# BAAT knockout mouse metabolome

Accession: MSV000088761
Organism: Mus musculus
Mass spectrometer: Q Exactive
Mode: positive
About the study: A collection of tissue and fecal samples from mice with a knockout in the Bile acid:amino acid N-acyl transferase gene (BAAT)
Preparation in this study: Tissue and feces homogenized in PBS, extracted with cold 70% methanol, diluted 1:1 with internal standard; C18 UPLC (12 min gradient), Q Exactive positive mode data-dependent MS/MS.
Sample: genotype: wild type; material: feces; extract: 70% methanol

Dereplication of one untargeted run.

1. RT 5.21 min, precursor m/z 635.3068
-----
124.0758: 20 "C7H10NO+"
136.0756: 12 "C8H10NO+"
164.0704: 8 "C9H10NO2+"
166.0860: 27 "C9H12NO2+"
176.0709: 12 "C10H10NO2+"
238.1105: 9
239.1184: 9 "C15H15N2O+"
263.1178: 8 "C17H15N2O+"
265.1328: 17 "C17H17N2O+"
279.1123: 62 "C17H15N2O2+"
297.1234: 40 "C17H17N2O3+"
309.1232: 15 "C18H17N2O3+"
311.1389: 9 "C18H19N2O3+"
337.1191: 32 "C19H17N2O4+"
338.1258: 16 "C19H18N2O4+•"
339.1334: 58 "C19H19N2O4+"
371.1603: 14 "C20H23N2O5+"
462.2044: 24 "C31H28NO3+"
478.1968: 23 "C26H28N3O6+"
479.2055: 8 "C28H31O7+"
585.2689: 11 "C33H37N4O6+ (CH6O2 lost)"
603.2809: 100 "C33H39N4O7+ (CH4O lost)"
-----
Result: Ion C34H43N4O8+, likely [M+H]+ of C34H42N4O8; structure open. (p = 0.94).
Possible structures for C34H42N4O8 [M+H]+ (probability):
  CCC1=C(C)C(=O)NC1Cc1[nH]c2c(c1C)C(=O)C(C(=O)OC)C2c1[nH]c(CC2NC(=O)C(CCO)=C2C)c(C)c1CCC(=O)O (in silico): 0.07
  C=CC1=C(C)C(Cc2[nH]c(C3c4[nH]c(CC5NC(=O)C(C)C5CCO)c(C)c4C(=O)C3C(=O)OC)c(CCC(=O)O)c2C)NC1=O (in silico): 0.03
  none of these: 0.90

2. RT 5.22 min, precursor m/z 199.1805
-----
55.0544: 8 "C4H7+"
60.9832: 3
63.0589: 3
72.0442: 10 "C3H6NO+"
74.0963: 100 "C4H12N+"
80.0629: 3
83.0855: 9 "C6H11+"
100.0756: 29 "C5H10NO+ (C6H13N lost)"
199.1805: 26 "precursor"
-----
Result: Ion C11H23N2O+, likely [M+H]+ of C11H22N2O; structure open. Likely class: Organic carbonic acids and derivatives. (p = 0.96).
Possible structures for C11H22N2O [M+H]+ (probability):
  3-cyclohexyl-1,1-diethylurea, CCN(CC)C(=O)NC1CCCCC1: 0.20
  none of these: 0.80

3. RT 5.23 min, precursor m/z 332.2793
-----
55.0544: 11 "C4H7+"
57.0699: 11 "C4H9+"
58.0652: 24
67.0542: 11 "C5H7+"
69.0700: 24 "C5H9+"
79.0541: 10 "C6H7+"
81.0697: 22 "C6H9+"
93.0699: 15 "C7H9+"
95.0853: 12 "C7H11+"
97.0648: 14 "C6H9O+"
97.1009: 19 "C7H13+"
97.8576: 9
107.0859: 8 "C8H11+"
121.1013: 43 "C9H13+"
139.1116: 50 "C9H15O+"
157.1212: 9 "C9H17O2+"
203.1279: 92 "C10H19O4+"
259.1896: 100 "C14H27O4+ (C4H11N lost)"
271.0558: 17
288.0584: 9
315.2517: 9 "C18H35O4+ (NH3 lost)"
316.0530: 50
-----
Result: Ion formula C18H38NO4+; adduct and structure open. (p = 1.00)

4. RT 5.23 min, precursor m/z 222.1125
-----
58.0653: 53 "C3H8N+"
59.0730: 8
91.0623: 7
95.9068: 2
107.0491: 10 "C7H7O+"
118.0412: 17 "C8H6O+•"
119.0490: 41 "C8H7O+"
135.0439: 32 "C8H7O2+ (C4H9NO lost)"
163.0388: 20 "C9H7O3+ (C3H9N lost)"
178.1227: 34 "C11H16NO+ (CO2 lost)"
202.9118: 3
222.1122: 100 "precursor"
-----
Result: Ion formula C12H16NO3+; adduct and structure open. (p = 1.00)

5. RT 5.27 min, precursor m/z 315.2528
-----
55.0544: 13 "C4H7+"
57.0701: 8 "C4H9+ (piece *CCCC)"
67.0543: 13 "C5H7+"
69.0699: 38 "C5H9+"
79.0542: 11 "C6H7+"
81.0698: 27 "C6H9+"
83.0491: 7 "C5H7O+"
93.0698: 24 "C7H9+"
95.0855: 14 "C7H11+"
97.0647: 15 "C6H9O+"
97.1011: 22 "C7H13+"
107.0852: 8 "C8H11+"
111.1169: 11 "C8H15+"
121.1011: 53 "C9H13+"
131.0857: 6 "C10H11+"
139.1117: 64 "C9H15O+"
149.0963: 9 "C10H13O+"
157.1218: 8 "C9H17O2+ (piece *CCCCC(=O)OCCCC)"
185.1164: 7 "C10H17O3+"
203.1277: 100 "C10H19O4+"
255.1132: 8
259.1899: 42 "C14H27O4+ (piece *OC(=O)CCCCCCCCC(=O)OCCCC)"
-----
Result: Neutral formula C18H34O4 ([M+H]+); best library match Dibutyl sebacate, SMILES CCCCOC(=O)CCCCCCCCC(=O)OCCCC. Isomers are not excluded.
